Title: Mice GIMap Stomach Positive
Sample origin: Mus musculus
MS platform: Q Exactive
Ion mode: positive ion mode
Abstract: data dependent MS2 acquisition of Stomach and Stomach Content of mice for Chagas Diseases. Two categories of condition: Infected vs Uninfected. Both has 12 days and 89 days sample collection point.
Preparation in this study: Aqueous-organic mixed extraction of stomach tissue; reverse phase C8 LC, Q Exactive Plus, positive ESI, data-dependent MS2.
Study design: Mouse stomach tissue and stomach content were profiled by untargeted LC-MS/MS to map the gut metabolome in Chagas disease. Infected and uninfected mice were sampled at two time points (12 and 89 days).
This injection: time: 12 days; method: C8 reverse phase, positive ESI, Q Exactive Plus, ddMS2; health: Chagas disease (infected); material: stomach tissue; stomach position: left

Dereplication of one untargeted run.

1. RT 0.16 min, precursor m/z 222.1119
138.0547 100 C7H8NO2+ loss of C5H8O
110.0598 94 C6H8NO+
82.0650 89 C5H8N+
194.1167 76 C11H16NO2+ loss of CO
148.1116 68 C10H14N+ loss of C2H2O3
67.0543 64 C5H7+
222.1126 50 precursor
162.0546 43 C9H8NO2+ loss of C3H8O
95.0852 40 C7H11+
176.1062 39 C11H14NO+ loss of CH2O2
120.0804 38 C8H10N+
94.0648 38 C6H8N+
176.0702 33 C10H10NO2+ loss of C2H6O
95.0488 32 C6H7O+
96.0886 31
91.0540 28 C7H7+
121.0644 26 C8H9O+
93.0696 26 C7H9+
The ion is C12H16NO3+.
Structure candidates for C12H15NO3 [M+H]+, most likely first: CCC(C)C1C(=O)OCc2ccc(C=O)n21: 0.22; CC(C)CC1C(=O)OCc2ccc(C=O)n21: 0.12; something else: 0.66

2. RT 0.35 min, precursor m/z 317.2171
84.0805 100 C5H10N+
86.0961 64 C5H12N+
129.1018 47 C6H13N2O+
143.1174 37 C7H15N2O+
147.1123 33 C6H15N2O2+
130.0858 27 C6H12NO2+
72.0806 22 C4H10N+
169.9853 16
70.0650 16 C4H8N+
147.0759 14
130.0494 9 C5H8NO3+
84.0441 9 C4H6NO+
75.0551 7
171.1122 4 C8H15N2O2+
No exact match. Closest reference: isoleucylisoleucyllysine, CCC(C)C(N)C(=O)NC(C(=O)NC(CCCCN)C(=O)O)C(C)CC ([M+H]+ 373.2809), shifted by -56.0626 (-C4H8). Likely C14H28N4O4, observed as [M+H]+. The link is tentative.

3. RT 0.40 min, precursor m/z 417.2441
417.2439 100 precursor
70.0650 66 C4H8N+
86.0962 56 C5H12N+
175.1185 24 C6H15N4O2+
84.0442 18 C4H6NO+
116.0703 17 C5H10NO2+
72.0806 15 C4H10N+
288.2024 13
158.0919 13 C6H12N3O2+
112.0866 13 C5H10N3+
60.0557 12
215.1384 10 C10H19N2O3+
84.0806 10 C5H10N+
102.0548 9 C4H8NO2+
197.1281 7 C10H17N2O2+
115.0862 7 C5H11N2O+
110.0710 6 C5H8N3+
129.1018 6
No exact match. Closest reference: Pyroglutamylisoleucylarginine, CCC(C)C(NC(=O)C1CCC(=O)N1)C(=O)NC(CCCN=C(N)N)C(=O)O ([M+H]+ 399.2350), shifted by +18.0106 (+H2O). That gives C17H33N6O6+. Suggests water added: a hydrated form, or a less dehydrated ion of the same compound. The link is tentative.

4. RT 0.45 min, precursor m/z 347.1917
86.0961 100 C5H12N+
72.0806 86 C4H10N+
147.0760 54 C5H11N2O3+
84.0442 46 C4H6NO+
84.0805 45 C5H10N+
130.0495 37 C5H8NO3+
129.1019 32 C6H13N2O+
173.1279 28 C8H17N2O2+
136.0614 28
60.0445 23 C2H6NO+
228.1336 22 C10H18N3O3+
329.1805 19 C14H25N4O5+ loss of H2O
70.0650 18 C4H8N+
137.0659 17
74.0599 15 C3H8NO+
101.0707 12 C4H9N2O+
83.0601 12 C4H7N2+
216.0973 11 C8H14N3O4+
Likely formula C14H26N4O6 ([M+H]+, ion C14H27N4O6+).

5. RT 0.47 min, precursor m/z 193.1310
86.0961 100 C5H12N+
70.0650 84 C4H8N+
175.1184 42
136.0753 34 C8H10NO+ loss of C3H7N
60.0445 24 C2H6NO+
60.0557 10
69.0698 10 C5H9+
116.0702 9
193.1330 8 precursor
158.0919 7
176.0701 7
91.0539 7 C7H7+
106.0495 7
112.0865 6
147.0632 6
140.0814 5
119.0488 5 C8H7O+ loss of C3H10N2
164.9839 5
The ion is C11H17N2O+.

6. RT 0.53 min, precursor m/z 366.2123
110.0709 100 C5H8N3+
156.0763 77 C6H10N3O2+
70.0650 77 C4H8N+
120.0804 39 C8H10N+
84.0805 24 C5H10N+
366.2138 22 precursor
86.0961 20 C5H12N+
235.1181 20 C11H15N4O2+
253.1287 12 C11H17N4O3+
348.2020 11 C17H26N5O3+ loss of H2O
229.1540 11 C11H21N2O3+
72.0806 11 C4H10N+
166.0856 10 C9H12NO2+
129.1019 9 C6H13N2O+
84.0442 8 C4H6NO+
251.1495 8 C12H19N4O2+
330.1920 6 C17H24N5O2+ loss of 2 H2O
83.0601 6 C4H7N2+
Likely formula C17H27N5O4 ([M+H]+, ion C17H28N5O4+).
Structure candidates for C17H27N5O4 [M+H]+, most likely first: CC(C)CC(N)C(=O)N1CCCC1C(=O)NC(Cc1cnc[nH]1)C(=O)O: 0.49; CCC(C)C(N)C(=O)N1CCCC1C(=O)NC(Cc1cnc[nH]1)C(=O)O: 0.06; something else: 0.45

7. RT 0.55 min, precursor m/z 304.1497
86.0961 100 C5H12N+
70.0650 56 C4H8N+
157.1331 33 C8H17N2O+
72.0806 28 C4H10N+
143.1175 24 C7H15N2O+
127.0862 19 C6H11N2O+
113.0593 18 C6H9O2+
74.0598 16 C3H8NO+
185.1279 16 C9H17N2O2+
84.0442 14 C4H6NO+
155.0810 12 C7H11N2O2+
173.0915 11 C7H13N2O3+
187.1435 10 C9H19N2O2+
116.0703 9 C5H10NO2+
145.0966 8 C6H13N2O2+
110.0710 7 C5H8N3+
84.0805 7 C5H10N+
171.1123 7 C8H15N2O2+
Likely formula C12H21N3O6 ([M+H]+, ion C12H22N3O6+).

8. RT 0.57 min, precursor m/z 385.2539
70.0650 100 C4H8N+
385.2546 75 precursor
175.1185 16 C6H15N4O2+
86.0962 12 C5H12N+
112.0866 11 C5H10N3+
84.0806 8 C5H10N+
116.0703 8 C5H10NO2+
72.0806 6 C4H10N+
60.0558 6
255.1448 6 C11H19N4O3+
110.0710 6 C5H8N3+
229.1541 6 C11H21N2O3+
140.0815 5 C6H10N3O+
158.0918 5 C6H12N3O2+
120.0805 4 C8H10N+
98.0598 4 C5H8NO+
Likely formula C17H32N6O4 ([M+H]+, ion C17H33N6O4+). Likely class: Polypeptides.
Structure candidates for C17H32N6O4 [M+H]+, most likely first: leucylprolylarginine, CC(C)CC(N)C(=O)N1CCCC1C(=O)NC(CCCN=C(N)N)C(=O)O: 0.18; Ile-Pro-Arg, CCC(C)C(N)C(=O)N1CCCC1C(=O)NC(CCCN=C(N)N)C(=O)O: 0.12; something else: 0.70

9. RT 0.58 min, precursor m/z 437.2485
70.0650 100 C4H8N+
110.0710 81 C5H8N3+
253.1288 78 C11H17N4O3+
156.0763 68 C6H10N3O2+
86.0962 39 C5H12N+
235.1186 38 C11H15N4O2+
120.0804 18 C8H10N+
84.0806 13 C5H10N+
72.0806 10 C4H10N+
84.0442 9 C4H6NO+
322.1867 9 C15H24N5O3+
157.1331 8 C8H17N2O+
116.0703 7 C5H10NO2+
56.0497 6 C3H6N+
129.1018 6 C6H13N2O+
104.0525 6
175.1187 5 C6H15N4O2+
112.0866 5 C5H10N3+
Likely formula C20H32N6O5 ([M+H]+, ion C20H33N6O5+). Likely class: Polypeptides.
Structure candidates for C20H32N6O5 [M+H]+, most likely first: CCC(C)C(NC(=O)C(C)N)C(=O)N1CCCC1C(=O)NC(Cc1cnc[nH]1)C(=O)O (in silico): 0.08; CC(C)CC(NC(=O)C(C)N)C(=O)N1CCCC1C(=O)NC(Cc1cnc[nH]1)C(=O)O (in silico): 0.07; something else: 0.85

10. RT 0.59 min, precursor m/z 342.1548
110.0710 100 C5H8N3+
70.0650 24
342.1568 22 precursor
83.0601 9 C4H7N2+
227.1018 9
324.1446 8 C17H18N5O2+ loss of H2O
93.0444 7
156.0762 6 C6H10N3O2+
[M+H]+ of C17H19N5O3. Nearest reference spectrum His Trp from METLIN, NC(Cc1c[nH]cn1)C(=O)NC(Cc1c[nH]c2ccccc12)C(=O)O; the fit is partial, so an isomer is as likely.

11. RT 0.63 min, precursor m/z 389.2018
86.0962 100 C5H12N+
84.0442 60 C4H6NO+
72.0806 40 C4H10N+
70.0651 28 C4H8N+
84.0806 26 C5H10N+
83.0602 21 C4H7N2+
102.0547 18 C4H8NO2+
132.1016 15 C6H14NO2+
371.1898 15
129.1019 14 C6H13N2O+
148.0600 11 C5H10NO4+
215.1384 9 C10H19N2O3+
197.1280 9 C10H17N2O2+
129.0655 9 C5H9N2O2+
143.1175 9 C7H15N2O+
130.0497 9 C5H8NO3+
201.0865 9 C8H13N2O4+
258.1081 8 C10H16N3O5+
Likely formula C16H28N4O7 ([M+H]+, ion C16H29N4O7+).

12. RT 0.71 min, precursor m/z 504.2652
84.0806 100 C5H10N+
504.2663 36 precursor
129.1020 23 C6H13N2O+
70.0651 16 C4H8N+
86.0962 16 C5H12N+
84.0442 14 C4H6NO+
72.0807 9 C4H10N+
102.0548 5 C4H8NO2+
56.0496 5 C3H6N+
The ion is C21H38N5O9+. Likely class: Polypeptides.

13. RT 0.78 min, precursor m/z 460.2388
86.0962 100 C5H12N+
70.0650 68 C4H8N+
84.0806 68 C5H10N+
72.0806 66 C4H10N+
84.0442 52 C4H6NO+
129.1019 52 C6H13N2O+
313.1404 24 C17H19N3O3+•
147.0762 19 C5H11N2O3+
102.0549 18 C4H8NO2+
242.1492 16 C11H20N3O3+
130.0496 14 C5H8NO3+
180.0872 13 C7H10N5O+
460.2334 11
129.0656 11 C5H9N2O2+
101.0708 10 C4H9N2O+
187.1074 10 C8H15N2O3+
126.0912 10 C7H12NO+
201.0866 10 C8H13N2O4+
Likely formula C19H33N5O8 ([M+H]+, ion C19H34N5O8+).

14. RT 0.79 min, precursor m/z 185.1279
86.0962 100 C5H12N+ loss of C4H5NO2
70.0650 37 C4H8N+
72.0806 24 C4H10N+
157.1331 8 C8H17N2O+ loss of CO
60.0445 7 C2H6NO+
157.0967 6 C7H13N2O2+ loss of C2H4
69.0698 6 C5H9+
130.9815 6
84.9595 6
114.9560 6
116.9722 5
185.1270 5 precursor
55.0544 4 C4H7+
139.0862 4 C7H11N2O+ loss of C2H6O
The ion is C9H17N2O2+. Likely class: Carboxylic acids and derivatives.
Structure candidates for C9H16N2O2 [M+H]+, most likely first: 3-methyl-6-(2-methylpropyl)piperazine-2,5-dione, CC(C)CC1NC(=O)C(C)NC1=O: 0.07; 3-[(2S)-Butan-2-yl]-6-methylpiperazine-2,5-dione, CCC(C)C1NC(=O)C(C)NC1=O: 0.04; something else: 0.89

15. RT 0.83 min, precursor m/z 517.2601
70.0650 100 C4H8N+
84.0806 49 C5H10N+
86.0962 47 C5H12N+
72.0807 38 C4H10N+
217.1177 34 C9H17N2O4+
84.0442 30 C4H6NO+
129.1018 23 C6H13N2O+
159.1125 17 C7H15N2O2+
87.0551 16 C3H7N2O+
331.1613 11
110.0712 10 C5H8N3+
101.0706 9 C4H9N2O+
102.0549 8 C4H8NO2+
301.1504 7 C12H21N4O5+
56.0497 7 C3H6N+
83.0602 6 C4H7N2+
60.0445 6 C2H6NO+
130.0497 5 C5H8NO3+
Likely formula C21H36N6O9 ([M+H]+, ion C21H37N6O9+). Likely class: Polypeptides.
Structure candidates for C21H36N6O9 [M+H]+, most likely first: CC(C)C(NC(=O)C(N)CO)C(=O)NC(CC(N)=O)C(=O)N1CCCC1C(=O)NC(C(=O)O)C(C)O (in silico): 0.14; something else: 0.86

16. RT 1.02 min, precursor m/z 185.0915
86.0961 100 C5H12N+ loss of C3HNO3
70.0650 61 C4H8N+
72.0806 47 C4H10N+
185.0917 35 precursor
114.9560 14
116.9719 14
60.0445 12 C2H6NO+
84.9594 12
157.0967 11 C7H13N2O2+ loss of CO
69.0698 10 C5H9+
117.9793 9
55.0544 9 C4H7+
115.9636 7
139.0862 7 C7H11N2O+ loss of CH2O2
140.1067 5
157.1326 4
93.0697 4 C7H9+ loss of CH4N2O3
84.0806 4 C5H10N+
The ion is C8H13N2O3+.
Structure candidates for C8H12N2O3 [M+H]+, most likely first: O=C1NC(CO)C(=O)N2CCCC12: 0.18; something else: 0.82

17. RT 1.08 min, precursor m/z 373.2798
84.0806 100 C5H10N+
373.2803 91 precursor
98.0962 83 C6H12N+
70.0650 43 C4H8N+
86.0962 37 C5H12N+
72.0807 17 C4H10N+
143.1176 15 C7H15N2O+
183.1487 12 C10H19N2O+
147.0760 9 C5H11N2O3+
129.1019 8 C6H13N2O+
84.0442 8 C4H6NO+
115.1226 8 C6H15N2+
215.1384 7 C10H19N2O3+
130.0496 6 C5H8NO3+
138.1274 6 C9H16N+
355.2624 6
260.1966 6 C12H26N3O3+
242.1855 5 C12H24N3O2+
Likely formula C18H36N4O4 ([M+H]+, ion C18H37N4O4+).

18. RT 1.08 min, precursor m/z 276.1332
188.0702 100 C11H10NO2+ loss of C3H8N2O
85.0282 95 C4H5O2+
205.0967 56 C11H13N2O2+ loss of C3H5NO
146.0596 47 C9H8NO+
276.1330 42 precursor
83.0602 32 C4H7N2+
159.0912 28 C10H11N2+
86.0962 23 C5H12N+
144.0805 19 C10H10N+
132.0804 17 C9H10N+
259.1071 15 C14H15N2O3+ loss of NH3
84.0806 15 C5H10N+
72.0807 13 C4H10N+
130.0648 12 C9H8N+
70.0650 11 C4H8N+
120.0805 11 C8H10N+
84.0442 11 C4H6NO+
99.0550 10 C4H7N2O+
The ion is C14H18N3O3+. Likely class: Carboxylic acids and derivatives.

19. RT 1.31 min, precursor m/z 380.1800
70.0650 100 C4H8N+
84.0806 36 C5H10N+
86.0962 29 C5H12N+
380.1834 18 precursor
136.0754 17 C8H10NO+
72.0807 15 C4H10N+
84.0442 13 C4H6NO+
129.1019 13 C6H13N2O+
279.1334 12 C14H19N2O4+
116.0703 12 C5H10NO2+
110.0710 11 C5H8N3+
217.1179 10 C9H17N2O4+
120.0804 10 C8H10N+
74.0599 9 C3H8NO+
56.0497 6 C3H6N+
199.1075 6 C9H15N2O3+
171.1123 6 C8H15N2O2+
130.0859 5 C6H12NO2+
Likely formula C18H25N3O6 ([M+H]+, ion C18H26N3O6+).
Structure candidates for C18H25N3O6 [M+H]+, most likely first: Tyr-Pro-Thr, CC(O)C(NC(=O)C1CCCN1C(=O)C(N)Cc1ccc(O)cc1)C(=O)O: 0.49; Thr-Pro-Tyr, CC(O)C(N)C(=O)N1CCCC1C(=O)NC(Cc1ccc(O)cc1)C(=O)O: 0.04; something else: 0.47

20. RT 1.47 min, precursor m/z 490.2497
86.0962 100 C5H12N+
70.0650 59 C4H8N+
72.0806 37 C4H10N+
84.0442 36 C4H6NO+
84.0806 28 C5H10N+
74.0598 22 C3H8NO+
102.0547 18 C4H8NO2+
157.1330 18 C8H17N2O+
129.1018 13 C6H13N2O+
110.0709 10 C5H8N3+
141.0652 10 C6H9N2O2+
56.0497 10 C3H6N+
173.0916 9 C7H13N2O3+
288.1165 9
185.1279 9 C9H17N2O2+
159.0761 9 C6H11N2O3+
143.1176 9 C7H15N2O+
60.0445 8 C2H6NO+
Likely formula C20H35N5O9 ([M+H]+, ion C20H36N5O9+).

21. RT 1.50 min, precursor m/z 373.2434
86.0962 100 C5H12N+
70.0650 68 C4H8N+
84.0806 45 C5H10N+
373.2445 32 precursor
72.0806 26 C4H10N+
129.1019 23 C6H13N2O+
147.0760 17 C5H11N2O3+
147.1123 17 C6H15N2O2+
84.0442 17 C4H6NO+
130.0859 16 C6H12NO2+
130.0495 11 C5H8NO3+
355.2627 9
116.0703 9 C5H10NO2+
110.0710 8 C5H8N3+
173.0918 6 C7H13N2O3+
199.1800 6 C11H23N2O+
102.0547 6 C4H8NO2+
60.0445 6 C2H6NO+
Likely formula C17H32N4O5 ([M+H]+, ion C17H33N4O5+). Likely class: Polypeptides.

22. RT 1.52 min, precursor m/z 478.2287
120.0804 100 C8H10N+
70.0650 94 C4H8N+
203.1021 65 C8H15N2O4+
84.0805 24 C5H10N+
276.1335 20 C14H18N3O3+
129.1019 18 C6H13N2O+
165.1018 15 C9H13N2O+
86.0961 15 C5H12N+
84.0442 13 C4H6NO+
72.0806 9 C4H10N+
110.0709 9 C5H8N3+
259.1073 6 C14H15N2O3+
74.0600 6 C3H8NO+
60.0445 5 C2H6NO+
56.0497 5 C3H6N+
Likely formula C22H31N5O7 ([M+H]+, ion C22H32N5O7+). Likely class: Polypeptides.
Structure candidates for C22H31N5O7 [M+H]+, most likely first: NC(=O)CCC(NC(=O)C(N)Cc1ccccc1)C(=O)N1CCCC1C(=O)NC(CO)C(=O)O (in silico): 0.21; something else: 0.79

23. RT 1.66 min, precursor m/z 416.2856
84.0806 100 C5H10N+
416.2860 57 precursor
129.1019 39 C6H13N2O+
72.0806 35 C4H10N+
86.0962 29 C5H12N+
70.0650 24 C4H8N+
84.0442 7 C4H6NO+
186.1232 4 C8H16N3O2+
Likely formula C19H37N5O5 ([M+H]+, ion C19H38N5O5+). Likely class: Polypeptides.

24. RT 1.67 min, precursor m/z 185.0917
86.0962 100 C5H12N+ loss of C3HNO3
72.0806 79 C4H10N+
70.0650 74 C4H8N+
185.0918 40 precursor
84.9595 24
110.0710 23
114.9559 20
116.9719 20
55.0544 14 C4H7+
60.0445 12 C2H6NO+
157.0965 12 C7H13N2O2+ loss of CO
115.9637 11
117.9794 11
69.0698 8 C5H9+
139.0863 7 C7H11N2O+ loss of CH2O2
93.0696 7 C7H9+ loss of CH4N2O3
98.9609 6
143.9188 6
The ion is C8H13N2O3+.
Structure candidates for C8H12N2O3 [M+H]+, most likely first: O=C1NC(CO)C(=O)N2CCCC12: 0.17; something else: 0.83

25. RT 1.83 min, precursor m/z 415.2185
70.0650 100 C4H8N+
187.1073 35 C8H15N2O3+
86.0962 19 C5H12N+
84.0806 14 C5H10N+
84.0442 11 C4H6NO+
72.0807 11 C4H10N+
116.0703 7 C5H10NO2+
129.1019 6 C6H13N2O+
155.0812 6 C7H11N2O2+
110.0711 5 C5H8N3+
127.0862 5 C6H11N2O+
406.2182 5
201.1230 5 C9H17N2O3+
203.1026 5 C8H15N2O4+
229.1543 5 C11H21N2O3+
173.0919 4 C7H13N2O3+
Likely formula C18H30N4O7 ([M+H]+, ion C18H31N4O7+).

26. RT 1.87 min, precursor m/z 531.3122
129.1019 100 C6H13N2O+
84.0806 95 C5H10N+
86.0962 41 C5H12N+
531.3143 27 precursor
70.0650 23 C4H8N+
72.0807 19 C4H10N+
84.0442 18 C4H6NO+
187.1438 17 C9H19N2O2+
414.2344 13 C18H32N5O6+
101.0707 12 C4H9N2O+
143.1175 9 C7H15N2O+
283.1387 8
218.1494 8 C9H20N3O3+
301.1497 6 C12H21N4O5+
186.1232 6 C8H16N3O2+
56.0497 6 C3H6N+
215.1388 5 C10H19N2O3+
74.0599 5 C3H8NO+
Likely formula C23H42N6O8 ([M+H]+, ion C23H43N6O8+).

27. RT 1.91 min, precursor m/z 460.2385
86.0962 100 C5H12N+
70.0650 65 C4H8N+
72.0806 54 C4H10N+
84.0442 45 C4H6NO+
84.0806 38 C5H10N+
101.0707 25 C4H9N2O+
129.1019 23 C6H13N2O+
173.1281 20 C8H17N2O2+
102.0548 16 C4H8NO2+
129.0656 14 C5H9N2O2+
60.0445 11 C2H6NO+
242.1496 11 C11H20N3O3+
147.1123 10 C6H15N2O2+
147.0760 10 C5H11N2O3+
130.0861 10 C6H12NO2+
130.0495 9 C5H8NO3+
260.1595 9 C11H22N3O4+
155.0811 8 C7H11N2O2+
Likely formula C19H33N5O8 ([M+H]+, ion C19H34N5O8+).

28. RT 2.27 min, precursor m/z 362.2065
70.0650 100 C4H8N+
72.0806 23 C4H10N+
120.0804 18 C8H10N+
86.0962 18 C5H12N+
263.1386 16 C14H19N2O3+ loss of C5H9NO
215.1385 14 C10H19N2O3+
362.2064 13 precursor
203.1205 12
169.1330 11 C9H17N2O+
197.1279 9 C10H17N2O2+
104.0525 8
217.1344 7
231.1154 6 C18H15+
56.0496 6 C3H6N+
245.1289 6
158.0993 6
116.0702 5 C5H10NO2+
61.0107 4
Likely formula C19H27N3O4 ([M+H]+, ion C19H28N3O4+).
Structure candidates for C19H27N3O4 [M+H]+, most likely first: Pro-Phe-Val, CC(C)C(NC(=O)C(Cc1ccccc1)NC(=O)C1CCCN1)C(=O)O: 0.09; Phe-Pro-Val, CC(C)C(NC(=O)C1CCCN1C(=O)C(N)Cc1ccccc1)C(=O)O: 0.03; something else: 0.88

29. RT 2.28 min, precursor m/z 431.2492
86.0962 100 C5H12N+
70.0650 28 C4H8N+
72.0806 19 C4H10N+
201.1230 12 C9H17N2O3+
84.0806 10 C5H10N+
84.0442 9 C4H6NO+
129.1019 7 C6H13N2O+
203.1386 7 C9H19N2O3+
229.1178 6 C10H17N2O4+
300.1534 6 C13H22N3O5+
245.1854 6 C12H25N2O3+
141.0655 5 C6H9N2O2+
60.0445 5 C2H6NO+
157.1331 5 C8H17N2O+
69.0698 5 C5H9+
132.1016 5 C6H14NO2+
102.0547 4 C4H8NO2+
120.0805 4 C8H10N+
Likely formula C19H34N4O7 ([M+H]+, ion C19H35N4O7+).
